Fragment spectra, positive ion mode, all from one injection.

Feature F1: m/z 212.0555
95.0492	6	C6H7O+
110.0601	6	C6H8NO+
122.0600	5	C7H8NO+
123.0440	7	C7H7O2+
138.0549	6	C7H8NO2+
166.0499	73	C8H8NO3+
167.0534	8
194.0448	100	C9H8NO4+
195.0483	13
Identity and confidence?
The ion is C9H10NO5+. Class: Benzoxazines. (p = 1.00). Observed at 108 s.

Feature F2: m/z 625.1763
151.0394	44	C8H7O3+
313.0698	77	C17H13O6+
343.0813	31	C18H15O7+
379.1082	28	C11H23O14+
381.1047	30	C14H21O12+
409.0922	60
427.1021	100	C22H19O9+
428.1156	33	C15H24O14+•
445.1134	32	C22H21O10+
625.1758	71	C28H33O16+ (precursor)
Identity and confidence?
The ion is C28H33O16+. (p = 1.00). Observed at 152 s.

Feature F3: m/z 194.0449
95.0491	8	C6H7O+
110.0600	18	C6H8NO+
122.0600	5	C7H8NO+
123.0440	5	C7H7O2+
138.0549	9	C7H8NO2+
145.0284	4
166.0499	100	C8H8NO3+
167.0533	12
177.0546	7
194.0447	5	C9H8NO4+ (precursor)
Annotation?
The ion is C9H8NO4+. Possibly formed in the source. (p = 1.00). Observed at 113 s.

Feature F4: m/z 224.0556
110.0601	48	C6H8NO+
123.0441	16	C7H7O2+
137.0473	29	C7H7NO2+•
138.0551	88	C7H8NO2+
166.0136	16	C7H4NO4+
166.0500	100	C8H8NO3+
179.0578	37	C9H9NO3+•
181.0370	13	C8H7NO4+•
196.0605	54	C9H10NO4+
224.0556	82	C10H10NO5+ (precursor)
Identity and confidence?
The ion is C10H10NO5+. (p = 0.99). Observed at 125 s.

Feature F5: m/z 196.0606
122.0600	5	C7H8NO+
123.0439	4	C7H7O2+
137.0472	20	C7H7NO2+•
140.0707	23	C7H10NO2+
150.0551	42	C8H8NO2+
178.0499	54	C9H8NO3+
179.0535	7
179.1068	6
181.0369	9	C8H7NO4+•
196.0605	100	C9H10NO4+ (precursor)
Best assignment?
Ion C9H10NO4+, likely [M+H]+ of C9H9NO4; structure open. (p = 0.96). Observed at 152 s.
Chance of each structure for C9H9NO4 [M+H]+: 5,6-dimethoxy-1H-2,1-benzoxazol-3-one, COc1cc2[nH]oc(=O)c2cc1OC: 0.08; 5,6-dimethoxy-3H-1,3-benzoxazol-2-one, COc1cc2[nH]c(=O)oc2cc1OC: 0.06; 2-Hydroxy-6,7-dimethoxybenzoxazole, COc1ccc2[nH]c(=O)oc2c1OC: 0.06; something else: 0.80

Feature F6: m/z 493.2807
84.0808	13	C5H10N+
98.0964	26	C6H12N+
100.0756	18	C5H10NO+
112.1120	14	C7H14N+
155.1178	22	C8H15N2O+
214.1913	13	C11H24N3O+
251.0699	26	C16H11O3+
265.0855	19	C17H13O3+
348.1222	12	C21H18NO4+
493.2806	100	C28H37N4O4+ (precursor)
Best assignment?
Ion C28H37N4O4+, likely [M+H]+ of C28H36N4O4; structure open. (p = 0.98). Observed at 120 s.
Chance of each structure for C28H36N4O4 [M+H]+: O=C1C2c3cc(ccc3OC2c2ccc(O)cc2)C2CC(O)=NCCCN1CCCCNCCCN2: 0.28; O=C1CC2NCCCNCCCCN(CCCN1)C(=O)C=Cc1ccc(O)c(c1)Oc1ccc2cc1: 0.17; O=C1CC2NCCCCNCCCN(CCCN1)C(=O)C1c3cc2ccc3OC1c1ccc(O)cc1: 0.05; O=C1CC2NCCCNCCCCN(CCCN1)C(=O)C1c3c(cccc32)OC1c1ccc(O)cc1: 0.04; something else: 0.46

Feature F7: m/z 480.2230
93.0336	11	C6H5O+
106.0414	7
121.0648	13	C8H9O+
125.0597	7	C7H9O2+
149.0598	37	C9H9O2+
153.0911	13	C9H13O2+
177.0547	33	C10H9O3+
181.0859	28	C10H13O3+
209.0810	100	C11H13O4+
210.0847	15
Best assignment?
Ion C24H34NO9+, likely [M+NH4]+ of C24H30O9; structure open. (p = 0.96). Observed at 147 s.

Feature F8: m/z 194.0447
95.0491	24	C6H7O+
110.0600	61	C6H8NO+
122.0600	8	C7H8NO+
123.0440	7	C7H7O2+
138.0549	8	C7H8NO2+
149.0472	18	C8H7NO2+•
151.0264	9
166.0499	94	C8H8NO3+
167.0533	10
194.0447	100	C9H8NO4+ (precursor)
Best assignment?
The ion is C9H8NO4+. (p = 1.00). Observed at 130 s.

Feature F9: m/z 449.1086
137.0234	100	C7H5O3+
138.0268	8
153.0182	14	C7H5O4+
177.0182	11	C9H5O4+
179.0338	18	C9H7O4+
219.0289	16	C11H7O5+
235.0603	7	C12H11O5+
261.0389	13	C13H9O6+
279.0495	39	C13H11O7+
289.0705	20	C15H13O6+
Identity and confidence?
The ion is C21H21O11+. (p = 1.00). Observed at 150 s.

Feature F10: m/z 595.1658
85.0285	29	C4H5O2+
299.0542	98	C16H11O6+
329.0652	100	C17H13O7+
330.0686	22
353.0656	65	C19H13O7+
383.0760	33	C20H15O8+
395.0760	29
413.0865	27	C21H17O9+
431.0972	35	C21H19O10+
449.1077	39	C21H21O11+
Best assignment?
The ion is C27H31O15+. Class: Flavonoids. (p = 1.00). Observed at 136 s.

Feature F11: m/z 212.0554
95.0491	18	C6H7O+
110.0600	34	C6H8NO+
122.0600	11	C7H8NO+
123.0440	12	C7H7O2+
138.0549	13	C7H8NO2+
151.0264	7
166.0499	100	C8H8NO3+
167.0533	11
194.0447	72	C9H8NO4+
195.0482	9
Which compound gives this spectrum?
The ion is C9H10NO5+. Class: Benzoxazines. (p = 1.00). Observed at 123 s.

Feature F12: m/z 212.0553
95.0491	21	C6H7O+
110.0600	37	C6H8NO+
122.0599	12	C7H8NO+
123.0439	13	C7H7O2+
138.0549	14	C7H8NO2+
151.0264	8
166.0498	100	C8H8NO3+
167.0533	11
194.0446	71	C9H8NO4+
195.0481	10
What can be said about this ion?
The ion is C9H10NO5+. Class: Benzoxazines. (p = 1.00). Observed at 118 s.

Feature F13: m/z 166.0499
84.9598	5
95.0491	9	C6H7O+
110.0600	6	C6H8NO+
122.0600	9	C7H8NO+
123.0440	12	C7H7O2+
124.0474	1
138.0549	3	C7H8NO2+
141.0546	2
151.0264	3	C7H5NO3+•
166.0499	100	C8H8NO3+ (precursor)
What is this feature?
[M+H]+ of C8H7NO3. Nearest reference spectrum Coixol, c1cc(OC)cc2oc(=O)[nH]c12; the fit is partial, so an isomer is as likely. Class: Organoheterocyclic compounds / Benzoxazoles. Possibly an in-source product of F11. Observed at 123 s.

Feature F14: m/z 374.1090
85.0286	5	C4H5O2+
95.0491	4	C6H7O+
110.0600	7	C6H8NO+
138.0551	5	C7H8NO2+
166.0499	57	C8H8NO3+
167.0536	6
194.0448	100	C9H8NO4+
195.0484	18
212.0552	5	C9H10NO5+
What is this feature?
Tentative: DIMBOA + O-Hex (C15H19NO10, [M+H]+), COc1ccc2c(c1)OC(OC1OC(CO)C(O)C(O)C1O)C(=O)N2O, or a close isomer. Observed at 111 s.

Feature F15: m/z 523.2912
98.0965	11	C6H12N+
134.0726	11	C9H10O+•
155.1179	26	C8H15N2O+
161.0233	16	C9H5O3+
214.1914	8	C11H24N3O+
229.2023	14	C11H25N4O+
277.0856	12	C18H13O3+
281.0804	26	C17H13O4+
295.0956	18	C18H15O4+
523.2913	100	C29H39N4O5+ (precursor)
Best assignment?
Ion C29H39N4O5+, likely [M+H]+ of C29H38N4O5; structure open. (p = 0.96). Observed at 136 s.
Chance of each structure for C29H38N4O5 [M+H]+: Ephedradine B, COc1cc(C2Oc3ccc4cc3C2C(=O)N2CCCCNCCCNC4CC(O)=NCCC2)ccc1O: 0.11; COc1cc2cc3c1OC(c1ccc(O)cc1)C3C(=O)N1CCCCNCCCNC2CC(=O)NCCC1: 0.06; COc1ccc(C2Oc3c(O)cc4cc3C2C(=O)N2CCCCNCCCNC4CC(=O)NCCC2)cc1 (in silico): 0.05; something else: 0.78

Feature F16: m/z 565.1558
353.0656	84	C19H13O7+
365.0651	54
379.0812	44
383.0763	66	C20H15O8+
395.0761	55
421.0918	61	C23H17O8+
439.1023	43	C23H19O9+
493.1128	47	C26H21O10+
511.1233	100	C26H23O11+
529.1339	84	C26H25O12+
Annotation?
Ion C26H29O14+, likely [M+H]+ of C26H28O14; structure open. Class: Flavonoids. (p = 0.99). Observed at 153 s.

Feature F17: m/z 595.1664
341.0656	86	C18H13O7+
353.0656	100	C19H13O7+
365.0652	55
391.0811	47
395.0761	89
409.0919	64
421.0916	80
439.1023	91
457.1129	68	C23H21O10+
541.1340	82	C27H25O12+
Annotation?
The ion is C27H31O15+. (p = 1.00). Observed at 141 s.

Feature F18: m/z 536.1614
85.0285	12	C4H5O2+
110.0601	5	C6H8NO+
127.0389	5	C6H7O3+
138.0551	5	C7H8NO2+
145.0496	6	C6H9O4+
166.0499	86	C8H8NO3+
167.0535	9
194.0448	100	C9H8NO4+
195.0484	11
212.0554	25	C9H10NO5+
What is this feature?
Ion C21H30NO15+, likely [M+H]+ of C21H29NO15; structure open. Class: Benzoxazines. (p = 0.99). Observed at 110 s.
Chance of each structure for C21H29NO15 [M+H]+: DIBOA dihexose, COc1ccc2c(c1)OC(OC1OC(CO)C(O)C(OC3OC(CO)C(O)C(O)C3O)C1O)C(=O)N2O: 0.14; COc1ccc2c(c1)OC(OC1OC(CO)C(OC3OC(CO)C(O)C(O)C3O)C(O)C1O)C(=O)N2O (in silico): 0.04; something else: 0.82

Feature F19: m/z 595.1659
295.0594	46	C17H11O5+
307.0595	31	C18H11O5+
325.0704	100	C18H13O6+
337.0704	56	C19H13O6+
349.0706	35
379.0813	67
391.0813	32
409.0918	46
427.1028	36	C22H19O9+
457.1131	57	C23H21O10+
Which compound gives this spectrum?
[M+H]+, C27H30O15, O=c1cc(-c2ccc(O)cc2)oc2c(C3OC(CO)C(O)C(O)C3O)c(O)c(C3OC(CO)C(O)C(O)C3O)c(O)c12, Vicenin 2 [level 2] Could also be 5,7-dihydroxy-3-(4-hydroxyphenyl)-6,8-bis[3,4,5-trihydroxy-6-(hydroxymethyl)oxan-2-yl]chromen-4-one (O=c1c(-c2ccc(O)cc2)coc2c(C3OC(CO)C(O)C(O)C3O)c(O)c(C3OC(CO)C(O)C(O)C3O)c(O)c12). Observed at 125 s.

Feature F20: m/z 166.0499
95.0491	12	C6H7O+
96.0525	1
110.0600	6	C6H8NO+
122.0600	11	C7H8NO+
123.0440	13	C7H7O2+
124.0472	1
138.0549	3	C7H8NO2+
141.0546	2
151.0264	3	C7H5NO3+•
166.0499	100	C8H8NO3+ (precursor)
Best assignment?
Formula C8H7NO3, ion [M+H]+. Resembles Coixol (c1(OC)ccc2[nH]c(=O)oc2c1) but not peak for peak; possibly an isomer. Observed at 129 s.

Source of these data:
Organism: Zea mays
Instrument: Q-Exactive
Preparation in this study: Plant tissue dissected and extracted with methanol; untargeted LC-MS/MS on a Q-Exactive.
Material: corn plant tissue
Extract: methanol
Treatment: untreated control
Title: Corn-Bacillus Interaction V
